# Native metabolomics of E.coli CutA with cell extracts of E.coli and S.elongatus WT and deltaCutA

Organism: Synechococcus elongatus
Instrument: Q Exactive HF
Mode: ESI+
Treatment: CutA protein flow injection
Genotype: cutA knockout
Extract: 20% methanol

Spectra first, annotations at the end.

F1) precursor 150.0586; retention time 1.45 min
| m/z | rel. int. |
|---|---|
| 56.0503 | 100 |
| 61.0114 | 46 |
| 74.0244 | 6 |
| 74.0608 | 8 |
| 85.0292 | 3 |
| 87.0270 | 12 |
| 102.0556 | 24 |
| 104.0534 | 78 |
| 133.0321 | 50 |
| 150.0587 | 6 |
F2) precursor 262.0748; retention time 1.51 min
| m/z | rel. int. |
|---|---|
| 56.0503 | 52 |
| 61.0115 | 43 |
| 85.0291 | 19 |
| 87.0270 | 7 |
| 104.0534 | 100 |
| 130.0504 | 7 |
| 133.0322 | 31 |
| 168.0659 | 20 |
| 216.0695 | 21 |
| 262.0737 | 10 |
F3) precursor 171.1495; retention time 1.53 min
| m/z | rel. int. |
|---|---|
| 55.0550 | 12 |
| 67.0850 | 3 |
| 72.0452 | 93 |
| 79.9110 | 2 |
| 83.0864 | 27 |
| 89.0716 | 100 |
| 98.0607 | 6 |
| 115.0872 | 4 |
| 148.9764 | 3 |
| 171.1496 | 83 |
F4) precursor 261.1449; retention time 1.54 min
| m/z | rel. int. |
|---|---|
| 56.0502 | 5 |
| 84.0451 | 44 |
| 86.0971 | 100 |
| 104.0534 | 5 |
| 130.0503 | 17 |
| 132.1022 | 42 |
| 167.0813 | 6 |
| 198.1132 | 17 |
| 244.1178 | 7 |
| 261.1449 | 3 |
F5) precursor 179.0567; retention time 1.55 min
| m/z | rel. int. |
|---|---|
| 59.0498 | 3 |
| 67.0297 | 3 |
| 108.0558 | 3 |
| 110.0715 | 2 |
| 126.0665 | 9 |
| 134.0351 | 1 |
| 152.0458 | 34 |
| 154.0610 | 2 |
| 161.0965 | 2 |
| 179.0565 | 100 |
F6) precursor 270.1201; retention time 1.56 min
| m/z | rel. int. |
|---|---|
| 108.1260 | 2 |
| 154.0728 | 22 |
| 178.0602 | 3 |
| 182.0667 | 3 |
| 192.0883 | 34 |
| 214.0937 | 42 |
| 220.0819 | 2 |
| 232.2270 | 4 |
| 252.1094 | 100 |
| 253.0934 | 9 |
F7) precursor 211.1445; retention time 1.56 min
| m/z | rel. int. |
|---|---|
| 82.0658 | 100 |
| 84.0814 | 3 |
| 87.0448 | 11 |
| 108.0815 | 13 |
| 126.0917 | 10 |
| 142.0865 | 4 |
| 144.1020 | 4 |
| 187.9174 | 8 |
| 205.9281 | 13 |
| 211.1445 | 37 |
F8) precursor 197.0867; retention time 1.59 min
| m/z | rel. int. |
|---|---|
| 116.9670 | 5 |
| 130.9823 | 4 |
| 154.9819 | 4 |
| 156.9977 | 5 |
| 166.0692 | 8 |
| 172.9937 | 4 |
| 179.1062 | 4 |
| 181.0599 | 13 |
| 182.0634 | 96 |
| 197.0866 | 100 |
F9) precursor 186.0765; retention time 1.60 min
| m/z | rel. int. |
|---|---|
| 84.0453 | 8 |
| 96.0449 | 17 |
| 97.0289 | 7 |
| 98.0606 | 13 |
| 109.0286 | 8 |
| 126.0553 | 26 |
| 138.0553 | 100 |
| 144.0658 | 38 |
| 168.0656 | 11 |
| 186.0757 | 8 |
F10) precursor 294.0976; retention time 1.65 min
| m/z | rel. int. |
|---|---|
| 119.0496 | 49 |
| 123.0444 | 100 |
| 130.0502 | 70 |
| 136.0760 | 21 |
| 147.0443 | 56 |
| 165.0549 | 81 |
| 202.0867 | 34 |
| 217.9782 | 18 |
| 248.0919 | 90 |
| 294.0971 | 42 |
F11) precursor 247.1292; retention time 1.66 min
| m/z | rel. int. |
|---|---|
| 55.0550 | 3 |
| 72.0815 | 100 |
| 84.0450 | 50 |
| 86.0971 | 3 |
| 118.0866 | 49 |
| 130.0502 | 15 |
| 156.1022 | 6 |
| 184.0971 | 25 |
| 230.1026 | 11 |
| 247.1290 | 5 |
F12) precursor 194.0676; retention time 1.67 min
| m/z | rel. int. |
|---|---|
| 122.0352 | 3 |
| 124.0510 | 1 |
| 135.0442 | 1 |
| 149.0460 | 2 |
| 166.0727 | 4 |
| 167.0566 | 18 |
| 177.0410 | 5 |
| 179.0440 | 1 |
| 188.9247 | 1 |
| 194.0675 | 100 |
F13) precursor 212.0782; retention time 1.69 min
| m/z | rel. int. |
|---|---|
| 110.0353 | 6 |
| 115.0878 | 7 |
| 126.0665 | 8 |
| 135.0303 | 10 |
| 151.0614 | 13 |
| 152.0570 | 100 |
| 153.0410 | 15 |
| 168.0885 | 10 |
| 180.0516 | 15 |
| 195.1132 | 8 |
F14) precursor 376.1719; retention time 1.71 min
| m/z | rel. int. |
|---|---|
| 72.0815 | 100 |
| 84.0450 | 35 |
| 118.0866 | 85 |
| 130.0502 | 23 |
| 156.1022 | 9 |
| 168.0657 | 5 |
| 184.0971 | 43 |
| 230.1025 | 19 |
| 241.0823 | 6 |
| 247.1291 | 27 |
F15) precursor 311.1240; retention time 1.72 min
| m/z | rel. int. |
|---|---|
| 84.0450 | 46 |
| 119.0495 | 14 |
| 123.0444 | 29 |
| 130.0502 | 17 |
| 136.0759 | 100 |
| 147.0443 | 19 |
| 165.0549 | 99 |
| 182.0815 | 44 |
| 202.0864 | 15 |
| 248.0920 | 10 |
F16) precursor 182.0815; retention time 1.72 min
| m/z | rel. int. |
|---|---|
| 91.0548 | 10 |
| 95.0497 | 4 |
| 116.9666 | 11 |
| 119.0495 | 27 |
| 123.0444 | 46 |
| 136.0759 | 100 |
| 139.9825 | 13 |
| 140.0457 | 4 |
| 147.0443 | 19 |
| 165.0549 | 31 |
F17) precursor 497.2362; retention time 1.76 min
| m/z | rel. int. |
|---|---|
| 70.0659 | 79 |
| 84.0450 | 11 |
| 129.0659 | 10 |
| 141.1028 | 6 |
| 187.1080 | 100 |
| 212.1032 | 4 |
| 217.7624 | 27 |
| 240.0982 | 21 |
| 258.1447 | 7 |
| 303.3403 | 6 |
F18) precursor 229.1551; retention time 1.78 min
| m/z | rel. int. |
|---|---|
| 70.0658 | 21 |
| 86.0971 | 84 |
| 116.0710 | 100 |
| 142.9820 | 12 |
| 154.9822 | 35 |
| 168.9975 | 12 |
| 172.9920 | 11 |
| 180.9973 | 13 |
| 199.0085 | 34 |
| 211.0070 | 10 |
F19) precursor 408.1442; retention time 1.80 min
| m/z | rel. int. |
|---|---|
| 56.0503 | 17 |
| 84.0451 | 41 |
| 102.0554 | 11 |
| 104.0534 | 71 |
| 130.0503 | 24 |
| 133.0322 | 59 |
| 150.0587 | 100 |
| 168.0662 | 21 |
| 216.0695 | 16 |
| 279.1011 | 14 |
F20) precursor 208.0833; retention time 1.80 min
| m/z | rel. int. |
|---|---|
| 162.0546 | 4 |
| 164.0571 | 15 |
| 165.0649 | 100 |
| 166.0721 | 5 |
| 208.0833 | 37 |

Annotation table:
F1 (150.0586): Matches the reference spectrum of Methionine. Formula C5H11NO2S, ion [M+H]+, structure CSCCC(N)C(=O)O.
Peaks: 56.0503 = C3H6N+ loss of C2H6O2S; 61.0114 = C2H5S+ loss of C3H7NO2; 74.0244 = C2H4NO2+ loss of C3H8S; 74.0608 = C3H8NO+ loss of C2H4OS; 85.0292 = C4H5O2+ loss of CH7NS; 87.0270 = C4H7S+ loss of CH5NO2; 102.0556 = C4H8NO2+ loss of CH4S; 104.0534 = C4H10NS+ loss of CH2O2; 133.0321 = C5H9O2S+ loss of NH3; 150.0587 = C5H12NO2S+ precursor
F2 (262.0748): Composition C10H16NO5S+; not identified further. (p = 0.99).
Possible structures for C10H15NO5S [M+H]+ (probability): CSCCC(NC(=O)C1CCC(=O)O1)C(=O)O (in silico) (0.05); CSCCC(NC(=O)C1=COCCO1)C(=O)O (0.05); CSCCC(NC(=O)CCC(=O)C=O)C(=O)O (in silico) (0.04); something else (0.86)
Peaks: 56.0503 = C3H6N+; 61.0115 = C2H5S+; 85.0291 = C4H5O2+; 87.0270 = C4H7S+; 104.0534 = C4H10NS+; 130.0504 = C5H8NO3+; 133.0322 = C5H9O2S+; 168.0659 = C8H10NO3+ loss of C2H6O2S; 216.0695 = C9H14NO3S+ loss of CH2O2; 262.0737 = C10H16NO5S+ precursor
F3 (171.1495): Likely formula C9H18N2O ([M+H]+, ion C9H19N2O+).
Possible structures for C9H18N2O [M+H]+ (probability): 3-Cyclohexyl-1,1-dimethylurea, CN(C)C(=O)NC1CCCCC1 (0.28); something else (0.72)
Peaks: 55.0550 = C4H7+; 72.0452 = C3H6NO+ loss of C6H13N; 83.0864 = C6H11+ loss of C3H8N2O; 89.0716 = C3H9N2O+ loss of C6H10; 98.0607 = C5H8NO+ loss of C4H11N; 115.0872 = C5H11N2O+ loss of C4H8; 171.1496 = C9H19N2O+ precursor
F4 (261.1449): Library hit: gamma-Glutamylleucine; C11H20N2O5; [M+H]+; CC(C)CC(NC(=O)CCC(N)C(=O)O)C(=O)O. Regioisomers cannot be ruled out by MS2.
Peaks: 56.0502 = C3H6N+; 84.0451 = C4H6NO+; 86.0971 = C5H12N+; 130.0503 = C5H8NO3+; 132.1022 = C6H14NO2+; 198.1132 = C10H16NO3+ loss of CH5NO2; 244.1178 = C11H18NO5+ loss of NH3; 261.1449 = C11H21N2O5+ precursor
F5 (179.0567): Likely formula C7H6N4O2 ([M+H]+, ion C7H7N4O2+). Likely class: Pteridines and derivatives. (p = 0.95).
Possible structures for C7H6N4O2 [M+H]+ (probability): 6-methyl-1H-pteridine-2,4-dione, Cc1cnc2[nH]c(=O)[nH]c(=O)c2n1 (0.17); 7-methyl-1H-pteridine-2,4-dione, Cc1cnc2c(=O)[nH]c(=O)[nH]c2n1 (0.07); something else (0.76)
Peaks: 67.0297 = C3H3N2+; 108.0558 = C5H6N3+ loss of C2HNO2; 134.0351 = C6H4N3O+ loss of CH3NO; 152.0458 = C6H6N3O2+ loss of HCN; 179.0565 = C7H7N4O2+ precursor
F6 (270.1201): Likely formula C10H15N5O4 ([M+H]+, ion C10H16N5O4+). (p = 0.94).
Peaks: 154.0728 = C5H8N5O+; 192.0883 = C8H10N5O+ loss of C2H6O3; 214.0937 = C7H12N5O3+ loss of C3H4O; 252.1094 = C10H14N5O3+ loss of H2O; 253.0934 = C10H13N4O4+ loss of NH3
F7 (211.1445): Composition C11H19N2O2+; not identified further.
Possible structures for C11H18N2O2 [M+H]+ (probability): O=C(O)CCCNCCCn1cccc1 (in silico) (0.12); something else (0.88)
Peaks: 82.0658 = C5H8N+; 87.0448 = C4H7O2+; 108.0815 = C7H10N+; 126.0917 = C7H12NO+ loss of C4H7NO; 142.0865 = C7H12NO2+ loss of C4H7N; 144.1020 = C7H14NO2+ loss of C4H5N; 211.1445 = C11H19N2O2+ precursor
F8 (197.0867): Unknown.
F9 (186.0765): Composition C8H12NO4+; not identified further. Likely class: Organooxygen compounds.
Peaks: 84.0453 = C4H6NO+; 96.0449 = C5H6NO+ loss of C3H6O3; 97.0289 = C5H5O2+ loss of C3H7NO2; 98.0606 = C5H8NO+ loss of C3H4O3; 109.0286 = C6H5O2+ loss of C2H7NO2; 126.0553 = C6H8NO2+ loss of C2H4O2; 138.0553 = C7H8NO2+ loss of CH4O2; 144.0658 = C6H10NO3+ loss of C2H2O; 168.0656 = C8H10NO3+ loss of H2O; 186.0757 = C8H12NO4+ precursor
F10 (294.0976): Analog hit: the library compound | O=C(O)C1CCCN1C(Cc1ccc(O)cc1)C(=O)O | [M+H]+ | delta +13.9793 | +O -H2. Likely C14H15NO6, observed as [M+H]+. Probably CH2 oxidized to a carbonyl; the site is not known. The scaffold is a hypothesis.
Peaks: 119.0496 = C8H7O+; 123.0444 = C7H7O2+; 130.0502 = C5H8NO3+; 147.0443 = C9H7O2+; 165.0549 = C9H9O3+; 202.0867 = C12H12NO2+ loss of C2H4O4; 248.0919 = C13H14NO4+ loss of CH2O2; 294.0971 = C14H16NO6+ precursor
F11 (247.1292): Composition C10H19N2O5+; not identified further. Likely class: Carboxylic acids and derivatives. Co-elutes with F14, which gives this ion as a fragment: possibly formed in the source.
Peaks: 72.0815 = C4H10N+; 84.0450 = C4H6NO+; 118.0866 = C5H12NO2+; 130.0502 = C5H8NO3+; 156.1022 = C8H14NO2+ loss of C2H5NO3; 184.0971 = C9H14NO3+ loss of CH5NO2; 230.1026 = C10H16NO5+ loss of NH3; 247.1290 = C10H19N2O5+ precursor
F12 (194.0676): Likely formula C7H7N5O2 ([M+H]+, ion C7H8N5O2+). Likely class: Pteridines and derivatives. (p = 1.00).
Possible structures for C7H7N5O2 [M+H]+ (probability): 6-(hydroxymethyl)-2-imino-1H-pteridin-4-ol, N=c1nc(O)c2nc(CO)cnc2[nH]1 (0.43); 2-amino-3-methyl-5H-pteridine-4,6-dione, Cn1c(N)nc2ncc(=O)[nH]c2c1=O (0.08); 2-amino-7-methyl-3,5-dihydropteridine-4,6-dione, Cc1nc2[nH]c(=N)nc(O)c2[nH]c1=O (0.05); 2-amino-3-methyl-8H-pteridine-4,7-dione, Cn1c(N)nc2[nH]c(=O)cnc2c1=O (0.03); something else (0.41)
Peaks: 122.0352 = C5H4N3O+ loss of C2H4N2O; 149.0460 = C6H5N4O+ loss of CH3NO; 166.0727 = C6H8N5O+ loss of CO; 167.0566 = C6H7N4O2+ loss of HCN; 177.0410 = C7H5N4O2+ loss of NH3; 194.0675 = C7H8N5O2+ precursor
F13 (212.0782): Likely formula C7H9N5O3 ([M+H]+, ion C7H10N5O3+). (p = 0.92).
Peaks: 110.0353 = C4H4N3O+; 126.0665 = C5H8N3O+ loss of C2H2N2O2; 135.0303 = C5H3N4O+ loss of C2H7NO2; 151.0614 = C6H7N4O+ loss of CH3NO2; 152.0570 = C5H6N5O+ loss of C2H4O2; 153.0410 = C5H5N4O2+ loss of C2H5NO; 168.0885 = C6H10N5O+ loss of CO2; 180.0516 = C6H6N5O2+ loss of CH4O
F14 (376.1719): Likely formula C15H25N3O8 ([M+H]+, ion C15H26N3O8+). Likely class: Carboxylic acids and derivatives.
Possible structures for C15H25N3O8 [M+H]+ (probability): CC(C)C(NC(=O)CCC(NC(=O)CCC(N)C(=O)O)C(=O)O)C(=O)O (in silico) (0.19); something else (0.81)
Peaks: 72.0815 = C4H10N+; 84.0450 = C4H6NO+; 118.0866 = C5H12NO2+; 130.0502 = C5H8NO3+; 156.1022 = C8H14NO2+; 168.0657 = C8H10NO3+; 184.0971 = C9H14NO3+; 230.1025 = C10H16NO5+; 241.0823 = C10H13N2O5+; 247.1291 = C10H19N2O5+
F15 (311.1240): C14H18N2O6, seen as [M+H]+. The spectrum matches Glutamyltyrosine, NC(CCC(=O)NC(Cc1ccc(O)cc1)C(=O)O)C(=O)O (MSI level 2). (Carboxylic acids and derivatives).
Peaks: 84.0450 = C4H6NO+; 119.0495 = C8H7O+; 123.0444 = C7H7O2+; 130.0502 = C5H8NO3+ from *C(=O)CCC(N)C(=O)O; 136.0759 = C8H10NO+ tyrosine immonium; 147.0443 = C9H7O2+; 165.0549 = C9H9O3+ from *C(Cc1ccc(O)cc1)C(=O)O; 182.0815 = C9H12NO3+ from *NC(Cc1ccc(O)cc1)C(=O)O; 202.0864 = C12H12NO2+; 248.0920 = C13H14NO4+ loss of CH5NO2
F16 (182.0815): C9H11NO3, seen as [M+H]+. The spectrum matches Tyrosine, NC(Cc1ccc(O)cc1)C(=O)O (MSI level 2). Possibly an in-source product of F15.
Peaks: 91.0548 = C7H7+ loss of C2H5NO3; 95.0497 = C6H7O+ loss of C3H5NO2; 119.0495 = C8H7O+ loss of CH5NO2; 123.0444 = C7H7O2+ loss of C2H5NO; 136.0759 = C8H10NO+ loss of CH2O2; 147.0443 = C9H7O2+ loss of H2O + NH3; 165.0549 = C9H9O3+ loss of NH3
F17 (497.2362): Likely formula C21H32N6O8 ([M+H]+, ion C21H33N6O8+). Likely class: Polypeptides.
Possible structures for C21H32N6O8 [M+H]+ (probability): CC(NC(=O)C1CCCN1C(=O)C(C)NC(=O)C(CCC(N)=O)NC(=O)C1CCC(=O)N1)C(=O)O (in silico) (0.22); something else (0.78)
Peaks: 70.0659 = C4H8N+; 84.0450 = C4H6NO+; 129.0659 = C5H9N2O2+; 141.1028 = C7H13N2O+; 187.1080 = C8H15N2O3+; 240.0982 = C10H14N3O4+; 258.1447 = C11H20N3O4+
F18 (229.1551): Likely formula C11H20N2O3 ([M+H]+, ion C11H21N2O3+). (p = 0.94).
Possible structures for C11H20N2O3 [M+H]+ (probability): Leucylproline, CC(C)CC(N)C(=O)N1CCCC1C(=O)O (0.18); H-Ile-Pro-OH, CCC(C)C(N)C(=O)N1CCCC1C(=O)O (0.12); something else (0.70)
Peaks: 70.0658 = C4H8N+; 86.0971 = C5H12N+; 116.0710 = C5H10NO2+
F19 (408.1442): Likely formula C15H25N3O8S ([M+H]+, ion C15H26N3O8S+). Likely class: Carboxylic acids and derivatives.
Possible structures for C15H25N3O8S [M+H]+ (probability): gamma-Glutamyl-gamma-glutamyl-methionine, CSCCC(NC(=O)CCC(NC(=O)CCC(N)C(=O)O)C(=O)O)C(=O)O (0.23); CSCCC(NC(=O)CCC(N)C(=O)NC(CCC(=O)O)C(=O)O)C(=O)O (in silico) (0.03); something else (0.74)
Peaks: 56.0503 = C3H6N+; 84.0451 = C4H6NO+; 102.0554 = C4H8NO2+; 104.0534 = C4H10NS+; 130.0503 = C5H8NO3+; 133.0322 = C5H9O2S+; 150.0587 = C5H12NO2S+; 168.0662 = C8H10NO3+; 216.0695 = C9H14NO3S+; 279.1011 = C10H19N2O5S+
F20 (208.0833): Likely formula C8H9N5O2 ([M+H]+, ion C8H10N5O2+).
Peaks: 164.0571 = C6H6N5O+ loss of C2H4O; 165.0649 = C6H7N5O+•; 166.0721 = C6H8N5O+ loss of C2H2O; 208.0833 = C8H10N5O2+ precursor
